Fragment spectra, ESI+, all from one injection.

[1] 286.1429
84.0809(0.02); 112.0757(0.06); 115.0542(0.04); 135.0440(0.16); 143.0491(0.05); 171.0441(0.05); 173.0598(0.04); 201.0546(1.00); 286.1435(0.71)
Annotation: C17H19NO3, seen as [M+H]+. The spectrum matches Piperine, O=C(C=CC=Cc1ccc2c(c1)OCO2)N1CCCCC1 (MSI level 2). (Alkaloids and derivatives). It comes off at 257 s.
Peak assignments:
- 84.0809 C5H10N+ tetrahydropyridinium (piperidine type)
- 112.0757 C6H10NO+ (*C(=O)N1CCCCC1)
- 115.0542 C9H7+ loss of C8H13NO3
- 135.0440 C8H7O2+ loss of C9H13NO
- 143.0491 C10H7O+ loss of C7H13NO2
- 171.0441 C11H7O2+ loss of C6H13NO
- 173.0598 C11H9O2+ (*C=CC=Cc1ccc2c(c1)OCO2)
- 201.0546 C12H9O3+ (*C(=O)C=CC=Cc1ccc2c(c1)OCO2)
- 286.1435 C17H20NO3+ precursor

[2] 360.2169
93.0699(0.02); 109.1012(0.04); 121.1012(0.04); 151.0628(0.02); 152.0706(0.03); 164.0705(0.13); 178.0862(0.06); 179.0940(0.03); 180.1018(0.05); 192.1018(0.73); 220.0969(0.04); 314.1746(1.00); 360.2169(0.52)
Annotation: Composition C21H30NO4+; not identified further. Confidence 1.00. It comes off at 291 s.
Peak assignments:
- 109.1012 C8H13+
- 121.1012 C9H13+
- 164.0705 C9H10NO2+ loss of C12H20O2
- 178.0862 C10H12NO2+ loss of C11H18O2
- 180.1018 C10H14NO2+ loss of C11H16O2
- 192.1018 C11H14NO2+ loss of C10H16O2
- 314.1746 C19H24NO3+ loss of C2H6O
- 360.2169 C21H30NO4+ precursor

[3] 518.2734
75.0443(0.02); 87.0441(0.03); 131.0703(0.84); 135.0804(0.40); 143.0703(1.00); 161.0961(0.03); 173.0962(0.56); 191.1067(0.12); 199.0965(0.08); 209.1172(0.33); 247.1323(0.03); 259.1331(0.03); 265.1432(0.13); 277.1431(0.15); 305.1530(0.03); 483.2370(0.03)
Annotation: C28H40NO8+; most likely C28H36O8 as [M+NH4]+. No structure assigned. Likely class: Benzene and substituted derivatives. Confidence 1.00. It comes off at 292 s.
Chance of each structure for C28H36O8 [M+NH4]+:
- C=C(C)C(=O)OCC(O)COc1ccc(C(C)(C)c2ccc(OCC(O)COC(=O)CC)cc2)cc1 (in silico): 19%
- C=CC(O)OCC(O)COc1ccc(C(C)(C)c2ccc(OCC(O)COC3OC3C=C)cc2)cc1: 4%
- none of these: 77%
Peak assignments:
- 131.0703 C6H11O3+
- 135.0804 C9H11O+
- 143.0703 C7H11O3+
- 173.0962 C12H13O+
- 191.1067 C12H15O2+
- 199.0965 C10H15O4+
- 209.1172 C12H17O3+
- 265.1432 C15H21O4+
- 277.1431 C16H21O4+

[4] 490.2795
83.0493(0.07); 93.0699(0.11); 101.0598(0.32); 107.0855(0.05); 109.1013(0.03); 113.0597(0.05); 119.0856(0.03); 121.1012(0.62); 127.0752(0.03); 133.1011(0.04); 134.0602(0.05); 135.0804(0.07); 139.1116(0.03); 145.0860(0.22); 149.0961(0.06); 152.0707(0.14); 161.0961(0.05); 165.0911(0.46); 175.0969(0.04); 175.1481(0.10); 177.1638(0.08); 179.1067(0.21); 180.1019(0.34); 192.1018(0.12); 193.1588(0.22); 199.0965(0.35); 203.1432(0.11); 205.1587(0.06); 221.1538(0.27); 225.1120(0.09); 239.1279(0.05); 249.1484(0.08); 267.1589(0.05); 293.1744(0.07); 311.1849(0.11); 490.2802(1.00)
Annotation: Composition C27H40NO7+; not identified further. Confidence 0.95. It comes off at 279 s.
Peak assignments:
- 83.0493 C5H7O+
- 93.0699 C7H9+
- 101.0598 C5H9O2+
- 107.0855 C8H11+
- 109.1013 C8H13+
- 113.0597 C6H9O2+
- 119.0856 C9H11+
- 121.1012 C9H13+
- 127.0752 C7H11O2+
- 133.1011 C10H13+
- 134.0602 C8H8NO+
- 135.0804 C9H11O+
- 139.1116 C9H15O+
- 145.0860 C7H13O3+
- 149.0961 C10H13O+
- 152.0707 C8H10NO2+
- 161.0961 C11H13O+
- 165.0911 C10H13O2+
- 175.0969 C8H15O4+
- 175.1481 C13H19+
- 177.1638 C13H21+
- 179.1067 C11H15O2+
- 180.1019 C10H14NO2+
- 192.1018 C11H14NO2+
- 193.1588 C13H21O+
- 199.0965 C10H15O4+
- 203.1432 C14H19O+
- 205.1587 C14H21O+
- 221.1538 C14H21O2+
- 225.1120 C12H17O4+
- 239.1279 C13H19O4+
- 249.1484 C15H21O3+
- 267.1589 C15H23O4+
- 293.1744 C17H25O4+ loss of C10H15NO3
- 311.1849 C17H27O5+ loss of C10H13NO2
- 490.2802 C27H40NO7+ precursor

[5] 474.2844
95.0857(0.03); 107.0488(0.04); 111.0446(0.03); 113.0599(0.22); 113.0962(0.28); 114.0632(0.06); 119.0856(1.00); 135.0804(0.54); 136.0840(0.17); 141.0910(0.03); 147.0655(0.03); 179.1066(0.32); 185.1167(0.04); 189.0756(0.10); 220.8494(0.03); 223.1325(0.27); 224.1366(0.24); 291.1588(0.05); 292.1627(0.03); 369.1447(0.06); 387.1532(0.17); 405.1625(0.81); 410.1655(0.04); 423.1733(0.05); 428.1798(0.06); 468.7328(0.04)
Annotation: C27H40NO6+; most likely C27H36O6 as [M+NH4]+. No structure assigned. Likely class: Benzene and substituted derivatives. Confidence 0.94. It comes off at 295 s.
Peak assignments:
- 113.0599 C6H9O2+
- 113.0962 C7H13O+
- 119.0856 C9H11+
- 135.0804 C9H11O+
- 179.1066 C11H15O2+
- 189.0756 C8H13O5+
- 223.1325 C13H19O3+
- 291.1588 C17H23O4+ loss of C10H17NO2

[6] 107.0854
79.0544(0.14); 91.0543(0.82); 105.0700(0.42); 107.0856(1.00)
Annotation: Composition C8H11+; not identified further. Confidence 1.00. It comes off at 269 s.
Chance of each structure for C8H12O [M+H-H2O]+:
- 2,5-dimethylcyclohexa-2,4-dien-1-ol, CC1=CC=C(C)C(O)C1: 7%
- 1,5-dimethylcyclohexa-2,4-dien-1-ol, CC1=CC=CC(C)(O)C1: 6%
- 1,4-dimethylcyclohexa-2,4-dien-1-ol, CC1=CCC(C)(O)C=C1: 5%
- none of these: 82%
Peak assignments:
- 79.0544 C6H7+ loss of C2H4
- 91.0543 C7H7+ loss of CH4
- 107.0856 C8H11+ precursor

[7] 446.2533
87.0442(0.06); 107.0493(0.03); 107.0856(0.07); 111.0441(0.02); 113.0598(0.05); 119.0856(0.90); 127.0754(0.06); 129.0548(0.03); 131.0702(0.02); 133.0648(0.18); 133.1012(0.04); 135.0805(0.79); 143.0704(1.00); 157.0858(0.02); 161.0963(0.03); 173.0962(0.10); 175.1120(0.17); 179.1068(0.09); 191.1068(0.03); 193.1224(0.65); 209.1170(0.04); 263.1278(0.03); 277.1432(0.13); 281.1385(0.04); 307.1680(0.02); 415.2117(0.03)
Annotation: C25H36NO6+; most likely C25H32O6 as [M+NH4]+. No structure assigned. Confidence 0.99. It comes off at 280 s.
Chance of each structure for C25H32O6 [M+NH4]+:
- C=C(C)C(=O)OCC(O)COc1ccc(C(C)(C)c2ccc(OCC(C)O)cc2)cc1 (in silico): 15%
- C=C(C)C(=O)OCC(O)COc1ccc(C(C)(C)c2ccc(OCOCC)cc2)cc1: 5%
- CC=CC(=O)OCC(O)COc1ccc(C(C)(C)c2ccc(OCC(C)O)cc2)cc1 (in silico): 3%
- none of these: 77%
Peak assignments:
- 87.0442 C4H7O2+
- 107.0856 C8H11+
- 113.0598 C6H9O2+
- 119.0856 C9H11+
- 127.0754 C7H11O2+
- 133.0648 C9H9O+
- 133.1012 C10H13+
- 135.0805 C9H11O+
- 143.0704 C7H11O3+
- 173.0962 C12H13O+
- 175.1120 C12H15O+
- 179.1068 C11H15O2+
- 193.1224 C12H17O2+
- 209.1170 C12H17O3+
- 277.1432 C16H21O4+ loss of C9H15NO2
- 281.1385 C15H21O5+ loss of C10H15NO

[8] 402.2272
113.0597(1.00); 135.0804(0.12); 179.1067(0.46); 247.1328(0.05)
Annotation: C23H32NO5+; most likely C23H28O5 as [M+NH4]+. No structure assigned. Likely class: Benzene and substituted derivatives. Confidence 0.99. It comes off at 300 s.
Chance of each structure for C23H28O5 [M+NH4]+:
- C=C(C)C(=O)OCCOc1ccc(C(C)(C)c2ccc(OCCO)cc2)cc1 (in silico): 20%
- none of these: 80%
Peak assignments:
- 113.0597 C6H9O2+
- 135.0804 C9H11O+
- 179.1067 C11H15O2+
- 247.1328 C15H19O3+ loss of C8H13NO2

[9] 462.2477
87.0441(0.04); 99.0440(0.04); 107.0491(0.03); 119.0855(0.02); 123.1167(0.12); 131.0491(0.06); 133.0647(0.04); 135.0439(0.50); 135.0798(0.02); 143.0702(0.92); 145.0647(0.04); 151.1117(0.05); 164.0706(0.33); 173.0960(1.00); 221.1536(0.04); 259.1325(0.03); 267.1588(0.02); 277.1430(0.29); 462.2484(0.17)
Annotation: Composition C25H36NO7+; not identified further. Likely class: Benzene and substituted derivatives. Confidence 0.99. It comes off at 257 s.
Peak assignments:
- 123.1167 C9H15+
- 131.0491 C9H7O+
- 135.0439 C8H7O2+
- 143.0702 C7H11O3+
- 151.1117 C10H15O+
- 164.0706 C9H10NO2+
- 173.0960 C12H13O+
- 221.1536 C14H21O2+
- 277.1430 C16H21O4+ loss of C9H15NO3
- 462.2484 C25H36NO7+ precursor

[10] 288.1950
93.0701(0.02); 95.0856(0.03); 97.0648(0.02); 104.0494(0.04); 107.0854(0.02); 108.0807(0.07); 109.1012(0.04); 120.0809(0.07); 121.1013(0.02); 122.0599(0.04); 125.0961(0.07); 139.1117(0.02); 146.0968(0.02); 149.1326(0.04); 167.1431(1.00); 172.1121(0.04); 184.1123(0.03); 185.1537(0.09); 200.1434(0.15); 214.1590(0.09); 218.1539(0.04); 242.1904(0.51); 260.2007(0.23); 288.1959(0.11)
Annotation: Composition C18H26NO2+; not identified further. Confidence 0.99. It comes off at 281 s.
Peak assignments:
- 104.0494 C7H6N+ loss of C11H20O2
- 108.0807 C7H10N+ loss of C11H16O2
- 109.1012 C8H13+ loss of C10H13NO2
- 120.0809 C8H10N+ loss of C10H16O2
- 122.0599 C7H8NO+ loss of C11H18O
- 125.0961 C8H13O+ loss of C10H13NO
- 149.1326 C11H17+ loss of C7H9NO2
- 167.1431 C11H19O+ loss of C7H7NO
- 172.1121 C12H14N+ loss of C6H12O2
- 185.1537 C11H21O2+ loss of C7H5N
- 200.1434 C14H18N+ loss of C4H8O2
- 214.1590 C15H20N+ loss of C3H6O2
- 242.1904 C17H24N+ loss of CH2O2
- 260.2007 C17H26NO+ loss of CO
- 288.1959 C18H26NO2+ precursor

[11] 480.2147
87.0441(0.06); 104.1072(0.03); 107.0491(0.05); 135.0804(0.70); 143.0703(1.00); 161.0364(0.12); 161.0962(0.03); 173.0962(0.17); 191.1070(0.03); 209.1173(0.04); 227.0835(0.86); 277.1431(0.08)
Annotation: C25H35ClNO6+; most likely C25H31ClO6 as [M+NH4]+. No structure assigned. Likely class: Benzene and substituted derivatives. Confidence 0.97. It comes off at 291 s.
Chance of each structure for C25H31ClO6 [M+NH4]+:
- C=C(C)C(=O)OCC(O)COc1ccc(C(C)(C)c2ccc(OCC(O)CCl)cc2)cc1 (in silico): 19%
- CC=CC(=O)OCC(O)COc1ccc(C(C)(C)c2ccc(OCC(O)CCl)cc2)cc1 (in silico): 4%
- none of these: 77%
Peak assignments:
- 87.0441 C4H7O2+
- 107.0491 C7H7O+
- 135.0804 C9H11O+
- 143.0703 C7H11O3+
- 161.0364 C7H10ClO2+
- 173.0962 C12H13O+
- 227.0835 C12H16ClO2+
- 277.1431 C16H21O4+

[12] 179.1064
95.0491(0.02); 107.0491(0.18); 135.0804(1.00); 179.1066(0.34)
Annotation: Composition C11H15O2+; not identified further. May be an in-source fragment. Confidence 0.99. It comes off at 295 s.
Peak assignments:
- 107.0491 C7H7O+ loss of C4H8O
- 135.0804 C9H11O+ loss of C2H4O
- 179.1066 C11H15O2+ precursor

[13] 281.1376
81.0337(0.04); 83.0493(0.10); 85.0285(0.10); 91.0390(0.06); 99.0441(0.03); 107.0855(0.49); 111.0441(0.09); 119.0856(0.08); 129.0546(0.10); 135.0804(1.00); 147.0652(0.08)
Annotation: Composition C15H21O5+; not identified further. Confidence 0.99. It comes off at 269 s.
Chance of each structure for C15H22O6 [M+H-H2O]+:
- Cc1ccc(C2OC(CO)C(O)C(C(O)CO)O2)cc1C: 9%
- Cc1ccc(C2OCC(O)C(C(O)C(O)CO)O2)c(C)c1: 5%
- none of these: 86%
Peak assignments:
- 81.0337 C5H5O+
- 83.0493 C5H7O+ loss of C10H14O4
- 85.0285 C4H5O2+ loss of C11H16O3
- 91.0390 C3H7O3+ loss of C12H14O2
- 107.0855 C8H11+ loss of C7H10O5
- 111.0441 C6H7O2+ loss of C9H14O3
- 119.0856 C9H11+ loss of C6H10O5
- 129.0546 C6H9O3+ loss of C9H12O2
- 135.0804 C9H11O+ loss of C6H10O4
- 147.0652 C6H11O4+ loss of C9H10O

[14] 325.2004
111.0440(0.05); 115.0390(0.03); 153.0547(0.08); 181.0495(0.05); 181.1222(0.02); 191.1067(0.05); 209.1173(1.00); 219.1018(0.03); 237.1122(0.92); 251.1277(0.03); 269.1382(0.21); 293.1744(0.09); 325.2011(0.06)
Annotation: Ion formula probably C18H29O5+. Confidence 0.84. It comes off at 293 s.
Peak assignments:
- 111.0440 C6H7O2+
- 153.0547 C8H9O3+ loss of C10H20O2
- 181.0495 C9H9O4+ loss of C9H20O
- 191.1067 C12H15O2+ loss of C6H14O3
- 209.1173 C12H17O3+ loss of C6H12O2
- 237.1122 C13H17O4+ loss of C5H12O
- 269.1382 C14H21O5+ loss of C4H8
- 293.1744 C17H25O4+ loss of CH4O
- 325.2011 C18H29O5+ precursor

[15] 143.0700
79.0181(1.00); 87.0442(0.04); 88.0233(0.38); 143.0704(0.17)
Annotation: Composition C7H11O3+; not identified further. Confidence 0.98. It comes off at 253 s.
Chance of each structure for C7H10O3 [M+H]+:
- Glycidyl methacrylate, C=C(C)C(=O)OCC1CO1: 15%
- Diallyl carbonate, C=CCOC(=O)OCC=C: 4%
- none of these: 81%
Peak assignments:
- 79.0181 C5H3O+ loss of C2H8O2
- 87.0442 C4H7O2+ loss of C3H4O
- 143.0704 C7H11O3+ precursor

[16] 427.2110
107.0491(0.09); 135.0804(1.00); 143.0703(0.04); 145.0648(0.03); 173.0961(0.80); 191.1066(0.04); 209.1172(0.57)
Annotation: Composition C25H31O6+; not identified further. Likely class: Benzene and substituted derivatives. Confidence 0.98. It comes off at 304 s.
Peak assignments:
- 107.0491 C7H7O+
- 135.0804 C9H11O+
- 173.0961 C12H13O+
- 209.1172 C12H17O3+

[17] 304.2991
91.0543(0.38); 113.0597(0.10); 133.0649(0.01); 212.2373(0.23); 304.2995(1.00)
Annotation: Benzododecinium, CCCCCCCCCCCC[N+](C)(C)Cc1ccccc1 or a close isomer (C21H38N, [M]+). Likely class: Benzene and substituted derivatives. Confidence 0.97. It comes off at 301 s.
Chance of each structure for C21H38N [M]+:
- Benzododecinium, CCCCCCCCCCCC[N+](C)(C)Cc1ccccc1: 97%
- none of these: 3%
Peak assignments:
- 91.0543 C7H7+
- 212.2373 C14H30N+ loss of C7H8
- 304.2995 C21H38N+ precursor

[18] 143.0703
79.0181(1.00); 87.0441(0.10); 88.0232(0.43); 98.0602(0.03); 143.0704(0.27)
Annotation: Composition C7H11O3+; not identified further. May be an in-source fragment. Confidence 0.98. It comes off at 302 s.
Peak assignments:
- 79.0181 C5H3O+ loss of C2H8O2
- 87.0441 C4H7O2+ loss of C3H4O
- 143.0704 C7H11O3+ precursor

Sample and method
Source: Homo sapiens
Acquired on: Q Exactive
Sample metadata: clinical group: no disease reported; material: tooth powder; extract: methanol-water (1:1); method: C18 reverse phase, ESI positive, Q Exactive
Dataset: phase2 1000 teeth
